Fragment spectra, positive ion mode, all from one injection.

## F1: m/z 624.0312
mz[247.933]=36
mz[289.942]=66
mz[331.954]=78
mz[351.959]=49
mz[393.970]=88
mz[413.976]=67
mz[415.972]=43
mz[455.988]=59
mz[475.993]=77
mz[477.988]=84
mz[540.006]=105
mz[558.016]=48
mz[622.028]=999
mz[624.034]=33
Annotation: Unassigned. Observed at 2003 s.

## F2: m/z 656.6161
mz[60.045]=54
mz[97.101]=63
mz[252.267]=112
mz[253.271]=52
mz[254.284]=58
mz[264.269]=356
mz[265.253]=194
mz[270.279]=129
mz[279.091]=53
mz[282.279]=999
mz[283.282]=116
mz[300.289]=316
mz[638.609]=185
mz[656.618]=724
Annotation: C40H82NO5+; most likely C40H81NO5 as [M+H]+. No structure assigned. Observed at 2005 s.
Peak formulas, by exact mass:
  656.618: C40H82NO5+ (precursor)
  638.609: C40H80NO4+ (loss of H2O)
  300.289: C18H38NO2+
  282.279: C18H36NO+
  270.279: C17H36NO+
  265.253: C18H33O+
  264.269: C18H34N+
  254.284: C17H36N+
  97.101: C7H13+
  60.045: C2H6NO+

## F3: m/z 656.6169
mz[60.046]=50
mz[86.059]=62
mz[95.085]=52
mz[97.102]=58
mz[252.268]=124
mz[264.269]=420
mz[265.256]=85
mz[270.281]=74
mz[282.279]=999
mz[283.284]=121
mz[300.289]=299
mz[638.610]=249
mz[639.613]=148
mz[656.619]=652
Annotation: C40H82NO5+; most likely C40H81NO5 as [M+H]+. No structure assigned. Observed at 2006 s.
Peak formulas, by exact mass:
  656.619: C40H82NO5+ (precursor)
  638.610: C40H80NO4+ (loss of H2O)
  300.289: C18H38NO2+
  282.279: C18H36NO+
  264.269: C18H34N+
  252.268: C17H34N+
  97.102: C7H13+
  95.085: C7H11+
  86.059: C4H8NO+

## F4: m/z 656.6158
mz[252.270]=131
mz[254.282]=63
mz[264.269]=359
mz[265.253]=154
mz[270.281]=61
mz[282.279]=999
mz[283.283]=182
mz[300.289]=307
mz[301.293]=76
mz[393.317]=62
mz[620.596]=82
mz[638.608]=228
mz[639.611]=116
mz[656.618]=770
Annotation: C40H82NO5+; most likely C40H81NO5 as [M+H]+. No structure assigned. Observed at 2007 s.
Peak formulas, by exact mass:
  656.618: C40H82NO5+ (precursor)
  638.608: C40H80NO4+ (loss of H2O)
  620.596: C40H78NO3+ (loss of 2 H2O)
  300.289: C18H38NO2+
  282.279: C18H36NO+
  265.253: C18H33O+
  264.269: C18H34N+

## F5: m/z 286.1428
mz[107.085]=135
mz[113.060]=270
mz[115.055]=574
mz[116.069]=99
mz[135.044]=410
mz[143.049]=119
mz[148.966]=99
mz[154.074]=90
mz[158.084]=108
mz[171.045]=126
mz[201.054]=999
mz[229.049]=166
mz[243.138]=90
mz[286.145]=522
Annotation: Composition C17H20NO3+; not identified further. Observed at 2007 s.
Peak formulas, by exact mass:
  286.145: C17H20NO3+ (precursor)
  243.138: C16H19O2+ (loss of HNCO)
  201.054: C12H9O3+ (loss of C5H11N)
  143.049: C10H7O+
  135.044: C8H7O2+
  115.055: C9H7+
  113.060: C6H9O2+
  107.085: C8H11+

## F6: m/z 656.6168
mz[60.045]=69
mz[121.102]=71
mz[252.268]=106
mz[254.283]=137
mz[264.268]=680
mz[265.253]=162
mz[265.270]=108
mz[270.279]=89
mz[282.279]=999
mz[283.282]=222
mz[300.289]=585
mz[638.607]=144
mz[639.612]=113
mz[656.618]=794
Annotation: C40H82NO5+; most likely C40H81NO5 as [M+H]+. No structure assigned. Observed at 2009 s.
Peak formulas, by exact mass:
  656.618: C40H82NO5+ (precursor)
  638.607: C40H80NO4+ (loss of H2O)
  300.289: C18H38NO2+
  282.279: C18H36NO+
  270.279: C17H36NO+
  265.253: C18H33O+
  264.268: C18H34N+
  254.283: C17H36N+
  252.268: C17H34N+
  121.102: C9H13+
  60.045: C2H6NO+

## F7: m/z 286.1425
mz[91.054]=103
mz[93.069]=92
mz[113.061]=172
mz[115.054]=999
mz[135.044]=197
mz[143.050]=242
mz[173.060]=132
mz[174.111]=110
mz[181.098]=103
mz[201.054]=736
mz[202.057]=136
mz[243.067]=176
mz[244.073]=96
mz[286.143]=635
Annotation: Composition C17H20NO3+; not identified further. Observed at 2010 s.
Peak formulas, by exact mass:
  286.143: C17H20NO3+ (precursor)
  201.054: C12H9O3+ (loss of C5H11N)
  173.060: C11H9O2+
  143.050: C10H7O+
  135.044: C8H7O2+
  115.054: C9H7+
  113.061: C6H9O2+
  93.069: C7H9+
  91.054: C7H7+

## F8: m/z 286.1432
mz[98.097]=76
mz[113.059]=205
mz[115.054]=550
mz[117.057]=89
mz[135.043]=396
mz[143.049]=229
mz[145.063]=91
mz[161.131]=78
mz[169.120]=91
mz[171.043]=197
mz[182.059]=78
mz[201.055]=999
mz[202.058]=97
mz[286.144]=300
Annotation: Composition C17H20NO3+; not identified further. Likely class: Benzodioxoles. Observed at 2017 s.
Peak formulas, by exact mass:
  286.144: C17H20NO3+ (precursor)
  201.055: C12H9O3+ (loss of C5H11N)
  182.059: C12H8NO+
  171.043: C11H7O2+
  143.049: C10H7O+
  135.043: C8H7O2+
  115.054: C9H7+
  113.059: C6H9O2+
  98.097: C6H12N+

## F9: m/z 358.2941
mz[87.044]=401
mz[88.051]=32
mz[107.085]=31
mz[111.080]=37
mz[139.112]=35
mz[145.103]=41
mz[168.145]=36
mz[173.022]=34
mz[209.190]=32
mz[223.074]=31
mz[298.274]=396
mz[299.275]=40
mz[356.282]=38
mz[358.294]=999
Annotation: Composition C20H40NO4+; not identified further. Observed at 2024 s.
Peak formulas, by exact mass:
  358.294: C20H40NO4+ (precursor)
  298.274: C18H36NO2+ (loss of C2H4O2)
  209.190: C14H25O+
  139.112: C9H15O+
  111.080: C7H11O+
  107.085: C8H11+
  87.044: C4H7O2+

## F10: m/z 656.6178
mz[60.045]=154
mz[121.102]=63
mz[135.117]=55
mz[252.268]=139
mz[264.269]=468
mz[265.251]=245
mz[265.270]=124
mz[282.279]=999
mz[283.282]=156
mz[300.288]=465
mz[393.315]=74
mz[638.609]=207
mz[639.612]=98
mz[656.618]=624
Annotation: C40H82NO5+; most likely C40H81NO5 as [M+H]+. No structure assigned. Observed at 2025 s.
Peak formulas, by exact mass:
  656.618: C40H82NO5+ (precursor)
  638.609: C40H80NO4+ (loss of H2O)
  282.279: C18H36NO+
  264.269: C18H34N+
  252.268: C17H34N+
  135.117: C10H15+
  121.102: C9H13+
  60.045: C2H6NO+

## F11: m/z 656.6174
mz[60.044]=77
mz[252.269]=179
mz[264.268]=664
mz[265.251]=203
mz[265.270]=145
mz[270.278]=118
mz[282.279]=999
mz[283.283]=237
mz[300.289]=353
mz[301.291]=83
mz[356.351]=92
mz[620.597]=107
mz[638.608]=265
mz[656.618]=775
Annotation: C40H82NO5+; most likely C40H81NO5 as [M+H]+. No structure assigned. Observed at 2026 s.
Peak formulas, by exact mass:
  656.618: C40H82NO5+ (precursor)
  638.608: C40H80NO4+ (loss of H2O)
  620.597: C40H78NO3+ (loss of 2 H2O)
  300.289: C18H38NO2+
  282.279: C18H36NO+
  264.268: C18H34N+
  252.269: C17H34N+
  60.044: C2H6NO+

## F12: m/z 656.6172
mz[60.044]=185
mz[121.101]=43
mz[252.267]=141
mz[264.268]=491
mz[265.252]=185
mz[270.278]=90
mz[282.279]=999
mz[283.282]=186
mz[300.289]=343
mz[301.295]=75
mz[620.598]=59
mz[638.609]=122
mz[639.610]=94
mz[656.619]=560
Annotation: C40H82NO5+; most likely C40H81NO5 as [M+H]+. No structure assigned. Observed at 2027 s.
Peak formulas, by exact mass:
  656.619: C40H82NO5+ (precursor)
  638.609: C40H80NO4+ (loss of H2O)
  620.598: C40H78NO3+ (loss of 2 H2O)
  300.289: C18H38NO2+
  282.279: C18H36NO+
  270.278: C17H36NO+
  265.252: C18H33O+
  264.268: C18H34N+
  121.101: C9H13+
  60.044: C2H6NO+

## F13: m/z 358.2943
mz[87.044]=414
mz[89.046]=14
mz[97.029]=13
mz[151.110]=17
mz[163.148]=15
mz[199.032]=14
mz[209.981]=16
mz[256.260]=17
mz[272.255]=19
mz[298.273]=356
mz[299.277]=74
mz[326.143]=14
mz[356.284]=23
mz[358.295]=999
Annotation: Composition C20H40NO4+; not identified further. Observed at 2031 s.
Peak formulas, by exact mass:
  358.295: C20H40NO4+ (precursor)
  298.273: C18H36NO2+ (loss of C2H4O2)
  87.044: C4H7O2+

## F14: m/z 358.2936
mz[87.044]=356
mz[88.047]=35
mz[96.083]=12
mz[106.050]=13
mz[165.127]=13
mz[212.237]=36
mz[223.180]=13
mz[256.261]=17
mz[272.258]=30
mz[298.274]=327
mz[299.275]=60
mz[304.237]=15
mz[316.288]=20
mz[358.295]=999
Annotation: Composition C20H40NO4+; not identified further. Observed at 2032 s.
Peak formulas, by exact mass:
  358.295: C20H40NO4+ (precursor)
  298.274: C18H36NO2+ (loss of C2H4O2)
  272.258: C16H34NO2+ (loss of C4H6O2)
  212.237: C14H30N+
  87.044: C4H7O2+

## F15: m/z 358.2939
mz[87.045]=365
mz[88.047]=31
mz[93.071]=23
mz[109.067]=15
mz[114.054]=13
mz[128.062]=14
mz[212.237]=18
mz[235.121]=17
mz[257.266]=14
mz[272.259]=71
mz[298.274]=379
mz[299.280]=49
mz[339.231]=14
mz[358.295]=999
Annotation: Composition C20H40NO4+; not identified further. Observed at 2033 s.
Peak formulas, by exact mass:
  358.295: C20H40NO4+ (precursor)
  298.274: C18H36NO2+ (loss of C2H4O2)
  272.259: C16H34NO2+ (loss of C4H6O2)
  212.237: C14H30N+
  93.071: C7H9+
  87.045: C4H7O2+

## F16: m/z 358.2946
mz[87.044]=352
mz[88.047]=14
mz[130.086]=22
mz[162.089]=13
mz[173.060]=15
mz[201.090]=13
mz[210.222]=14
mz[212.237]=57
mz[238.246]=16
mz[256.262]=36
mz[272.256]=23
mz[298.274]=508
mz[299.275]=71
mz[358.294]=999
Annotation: Composition C20H40NO4+; not identified further. Observed at 2035 s.
Peak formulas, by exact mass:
  358.294: C20H40NO4+ (precursor)
  298.274: C18H36NO2+ (loss of C2H4O2)
  212.237: C14H30N+
  130.086: C6H12NO2+
  87.044: C4H7O2+

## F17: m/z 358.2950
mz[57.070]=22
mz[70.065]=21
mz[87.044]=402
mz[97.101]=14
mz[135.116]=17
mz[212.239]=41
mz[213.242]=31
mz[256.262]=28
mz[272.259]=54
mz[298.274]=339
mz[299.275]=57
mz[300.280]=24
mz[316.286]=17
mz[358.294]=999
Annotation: Composition C20H40NO4+; not identified further. Observed at 2036 s.
Peak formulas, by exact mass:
  358.294: C20H40NO4+ (precursor)
  298.274: C18H36NO2+ (loss of C2H4O2)
  272.259: C16H34NO2+ (loss of C4H6O2)
  135.116: C10H15+
  87.044: C4H7O2+
  70.065: C4H8N+
  57.070: C4H9+

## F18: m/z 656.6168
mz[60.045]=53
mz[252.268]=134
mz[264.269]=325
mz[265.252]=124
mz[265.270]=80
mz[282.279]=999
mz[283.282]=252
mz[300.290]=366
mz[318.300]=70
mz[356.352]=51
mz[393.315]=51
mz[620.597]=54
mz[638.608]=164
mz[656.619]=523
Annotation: C40H82NO5+; most likely C40H81NO5 as [M+H]+. No structure assigned. Observed at 2036 s.
Peak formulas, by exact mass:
  656.619: C40H82NO5+ (precursor)
  638.608: C40H80NO4+ (loss of H2O)
  620.597: C40H78NO3+ (loss of 2 H2O)
  356.352: C22H46NO2+
  318.300: C18H40NO3+
  300.290: C18H38NO2+
  282.279: C18H36NO+
  265.252: C18H33O+
  264.269: C18H34N+
  252.268: C17H34N+
  60.045: C2H6NO+

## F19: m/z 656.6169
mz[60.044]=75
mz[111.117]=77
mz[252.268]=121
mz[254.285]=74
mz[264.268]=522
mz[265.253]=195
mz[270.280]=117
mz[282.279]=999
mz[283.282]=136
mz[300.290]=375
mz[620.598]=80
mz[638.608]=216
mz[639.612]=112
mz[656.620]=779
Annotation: C40H82NO5+; most likely C40H81NO5 as [M+H]+. No structure assigned. Observed at 2044 s.
Peak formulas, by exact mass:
  656.620: C40H82NO5+ (precursor)
  638.608: C40H80NO4+ (loss of H2O)
  620.598: C40H78NO3+ (loss of 2 H2O)
  300.290: C18H38NO2+
  282.279: C18H36NO+
  270.280: C17H36NO+
  265.253: C18H33O+
  264.268: C18H34N+
  254.285: C17H36N+
  252.268: C17H34N+
  111.117: C8H15+
  60.044: C2H6NO+

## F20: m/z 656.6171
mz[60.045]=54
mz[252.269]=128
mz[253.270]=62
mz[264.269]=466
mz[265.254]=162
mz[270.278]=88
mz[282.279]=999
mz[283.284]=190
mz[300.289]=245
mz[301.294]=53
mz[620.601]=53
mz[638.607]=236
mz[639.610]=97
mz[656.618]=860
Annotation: C40H82NO5+; most likely C40H81NO5 as [M+H]+. No structure assigned. Observed at 2045 s.
Peak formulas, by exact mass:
  656.618: C40H82NO5+ (precursor)
  638.607: C40H80NO4+ (loss of H2O)
  300.289: C18H38NO2+
  282.279: C18H36NO+
  270.278: C17H36NO+
  264.269: C18H34N+
  252.269: C17H34N+
  60.045: C2H6NO+

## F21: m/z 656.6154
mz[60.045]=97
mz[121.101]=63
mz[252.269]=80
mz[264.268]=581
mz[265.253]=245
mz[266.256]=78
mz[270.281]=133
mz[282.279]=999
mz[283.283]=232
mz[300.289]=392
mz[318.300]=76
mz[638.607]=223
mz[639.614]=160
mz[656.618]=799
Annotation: C40H82NO5+; most likely C40H81NO5 as [M+H]+. No structure assigned. Observed at 2047 s.
Peak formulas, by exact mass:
  656.618: C40H82NO5+ (precursor)
  638.607: C40H80NO4+ (loss of H2O)
  318.300: C18H40NO3+
  282.279: C18H36NO+
  265.253: C18H33O+
  264.268: C18H34N+
  252.269: C17H34N+
  121.101: C9H13+
  60.045: C2H6NO+

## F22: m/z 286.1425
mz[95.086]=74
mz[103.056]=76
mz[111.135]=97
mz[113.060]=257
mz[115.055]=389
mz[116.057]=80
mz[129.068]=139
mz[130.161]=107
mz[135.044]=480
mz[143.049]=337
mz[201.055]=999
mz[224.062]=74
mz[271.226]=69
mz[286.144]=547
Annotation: Composition C17H20NO3+; not identified further. Observed at 2047 s.
Peak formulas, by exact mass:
  286.144: C17H20NO3+ (precursor)
  201.055: C12H9O3+ (loss of C5H11N)
  143.049: C10H7O+
  135.044: C8H7O2+
  115.055: C9H7+
  113.060: C6H9O2+
  95.086: C7H11+

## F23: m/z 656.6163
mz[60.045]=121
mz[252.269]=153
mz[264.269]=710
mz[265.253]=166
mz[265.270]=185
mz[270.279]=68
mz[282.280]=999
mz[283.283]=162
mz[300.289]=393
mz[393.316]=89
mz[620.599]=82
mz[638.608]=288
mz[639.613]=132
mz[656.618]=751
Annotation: C40H82NO5+; most likely C40H81NO5 as [M+H]+. No structure assigned. Observed at 2049 s.
Peak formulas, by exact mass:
  656.618: C40H82NO5+ (precursor)
  638.608: C40H80NO4+ (loss of H2O)
  620.599: C40H78NO3+ (loss of 2 H2O)
  300.289: C18H38NO2+
  282.280: C18H36NO+
  270.279: C17H36NO+
  265.253: C18H33O+
  264.269: C18H34N+
  252.269: C17H34N+
  60.045: C2H6NO+

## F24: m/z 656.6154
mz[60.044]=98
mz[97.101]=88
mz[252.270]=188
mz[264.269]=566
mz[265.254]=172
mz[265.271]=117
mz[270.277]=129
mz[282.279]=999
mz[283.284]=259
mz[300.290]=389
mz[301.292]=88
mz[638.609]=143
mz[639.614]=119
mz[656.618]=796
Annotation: C40H82NO5+; most likely C40H81NO5 as [M+H]+. No structure assigned. Observed at 2050 s.
Peak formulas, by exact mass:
  656.618: C40H82NO5+ (precursor)
  638.609: C40H80NO4+ (loss of H2O)
  300.290: C18H38NO2+
  282.279: C18H36NO+
  264.269: C18H34N+
  97.101: C7H13+
  60.044: C2H6NO+

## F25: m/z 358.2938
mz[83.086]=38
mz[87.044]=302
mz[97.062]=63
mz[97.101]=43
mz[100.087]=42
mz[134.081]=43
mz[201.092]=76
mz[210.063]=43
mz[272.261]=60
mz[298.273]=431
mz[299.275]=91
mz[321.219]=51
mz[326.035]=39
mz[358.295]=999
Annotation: Composition C20H40NO4+; not identified further. Observed at 2051 s.
Peak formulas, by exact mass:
  358.295: C20H40NO4+ (precursor)
  298.273: C18H36NO2+ (loss of C2H4O2)
  134.081: C5H12NO3+
  97.101: C7H13+
  87.044: C4H7O2+
  83.086: C6H11+

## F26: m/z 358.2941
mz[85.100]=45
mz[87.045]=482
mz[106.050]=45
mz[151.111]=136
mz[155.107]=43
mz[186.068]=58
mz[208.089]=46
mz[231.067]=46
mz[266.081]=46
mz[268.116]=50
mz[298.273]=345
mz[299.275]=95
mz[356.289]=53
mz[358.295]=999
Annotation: Composition C20H40NO4+; not identified further. Observed at 2051 s.
Peak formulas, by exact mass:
  298.273: C18H36NO2+ (loss of C2H4O2)
  155.107: C9H15O2+
  151.111: C10H15O+
  106.050: C3H8NO3+
  87.045: C4H7O2+

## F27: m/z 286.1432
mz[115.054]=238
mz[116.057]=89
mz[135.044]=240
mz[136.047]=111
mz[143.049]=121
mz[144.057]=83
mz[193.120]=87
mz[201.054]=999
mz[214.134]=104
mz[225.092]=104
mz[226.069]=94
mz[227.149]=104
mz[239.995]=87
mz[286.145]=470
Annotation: Composition C17H20NO3+; not identified further. Observed at 2055 s.
Peak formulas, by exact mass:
  286.145: C17H20NO3+ (precursor)
  201.054: C12H9O3+ (loss of C5H11N)
  143.049: C10H7O+
  135.044: C8H7O2+
  115.054: C9H7+

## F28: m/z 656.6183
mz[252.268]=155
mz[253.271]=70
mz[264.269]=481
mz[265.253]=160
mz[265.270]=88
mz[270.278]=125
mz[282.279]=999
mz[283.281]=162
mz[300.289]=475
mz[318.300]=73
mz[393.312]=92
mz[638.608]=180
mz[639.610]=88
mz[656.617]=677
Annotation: C40H82NO5+; most likely C40H81NO5 as [M+H]+. No structure assigned. Observed at 2065 s.
Peak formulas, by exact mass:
  656.617: C40H82NO5+ (precursor)
  638.608: C40H80NO4+ (loss of H2O)
  318.300: C18H40NO3+
  300.289: C18H38NO2+
  282.279: C18H36NO+
  270.278: C17H36NO+
  265.253: C18H33O+
  264.269: C18H34N+
  252.268: C17H34N+

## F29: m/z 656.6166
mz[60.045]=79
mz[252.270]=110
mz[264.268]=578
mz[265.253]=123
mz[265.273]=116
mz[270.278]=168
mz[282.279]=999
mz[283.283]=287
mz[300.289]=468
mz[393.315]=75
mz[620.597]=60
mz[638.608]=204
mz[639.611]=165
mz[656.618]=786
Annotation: C40H82NO5+; most likely C40H81NO5 as [M+H]+. No structure assigned. Observed at 2066 s.
Peak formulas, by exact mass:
  656.618: C40H82NO5+ (precursor)
  638.608: C40H80NO4+ (loss of H2O)
  620.597: C40H78NO3+ (loss of 2 H2O)
  300.289: C18H38NO2+
  282.279: C18H36NO+
  270.278: C17H36NO+
  265.253: C18H33O+
  264.268: C18H34N+
  60.045: C2H6NO+

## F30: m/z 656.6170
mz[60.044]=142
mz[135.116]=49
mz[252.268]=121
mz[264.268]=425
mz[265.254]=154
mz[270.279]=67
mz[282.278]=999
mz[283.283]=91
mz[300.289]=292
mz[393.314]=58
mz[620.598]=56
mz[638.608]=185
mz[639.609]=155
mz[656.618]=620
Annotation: C40H82NO5+; most likely C40H81NO5 as [M+H]+. No structure assigned. Observed at 2067 s.
Peak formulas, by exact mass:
  656.618: C40H82NO5+ (precursor)
  638.608: C40H80NO4+ (loss of H2O)
  620.598: C40H78NO3+ (loss of 2 H2O)
  282.278: C18H36NO+
  270.279: C17H36NO+
  264.268: C18H34N+
  252.268: C17H34N+
  135.116: C10H15+
  60.044: C2H6NO+

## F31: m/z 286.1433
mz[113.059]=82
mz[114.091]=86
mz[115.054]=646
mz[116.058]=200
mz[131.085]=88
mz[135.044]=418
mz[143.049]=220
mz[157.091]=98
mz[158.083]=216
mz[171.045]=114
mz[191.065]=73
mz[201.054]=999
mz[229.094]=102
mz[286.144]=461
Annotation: Tentative: Piperine (C17H19NO3, [M+H]+), O=C(C=CC=Cc1ccc2c(c1)OCO2)N1CCCCC1, or a close isomer. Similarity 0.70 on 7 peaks. Observed at 2069 s.
Peak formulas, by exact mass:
  286.144: C17H20NO3+ (precursor)
  201.054: C12H9O3+ (loss of C5H11N)
  171.045: C11H7O2+
  143.049: C10H7O+
  135.044: C8H7O2+
  115.054: C9H7+

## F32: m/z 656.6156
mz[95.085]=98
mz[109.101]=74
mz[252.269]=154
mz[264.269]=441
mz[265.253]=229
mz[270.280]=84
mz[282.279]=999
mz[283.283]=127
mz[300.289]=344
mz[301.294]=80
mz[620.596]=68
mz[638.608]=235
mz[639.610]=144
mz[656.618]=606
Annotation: C40H82NO5+; most likely C40H81NO5 as [M+H]+. No structure assigned. Observed at 2072 s.
Peak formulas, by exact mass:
  656.618: C40H82NO5+ (precursor)
  638.608: C40H80NO4+ (loss of H2O)
  620.596: C40H78NO3+ (loss of 2 H2O)
  300.289: C18H38NO2+
  282.279: C18H36NO+
  270.280: C17H36NO+
  265.253: C18H33O+
  264.269: C18H34N+
  252.269: C17H34N+
  109.101: C8H13+
  95.085: C7H11+

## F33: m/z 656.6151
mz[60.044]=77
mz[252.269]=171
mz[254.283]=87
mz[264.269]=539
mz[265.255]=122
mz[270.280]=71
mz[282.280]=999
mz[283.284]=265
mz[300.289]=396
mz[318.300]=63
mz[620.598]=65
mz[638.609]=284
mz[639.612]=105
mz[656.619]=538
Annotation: C40H82NO5+; most likely C40H81NO5 as [M+H]+. No structure assigned. Observed at 2076 s.
Peak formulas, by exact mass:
  656.619: C40H82NO5+ (precursor)
  638.609: C40H80NO4+ (loss of H2O)
  620.598: C40H78NO3+ (loss of 2 H2O)
  318.300: C18H40NO3+
  300.289: C18H38NO2+
  282.280: C18H36NO+
  270.280: C17H36NO+
  264.269: C18H34N+
  252.269: C17H34N+
  60.044: C2H6NO+

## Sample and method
Source: Stereospermum acuminatissimum
Study design: Dereplication of iridoid-type compounds in an extract of Stereospermum acuminatissimum using GNPS molecular networking.
Project: extraction of irridoids from stereospermum genus.
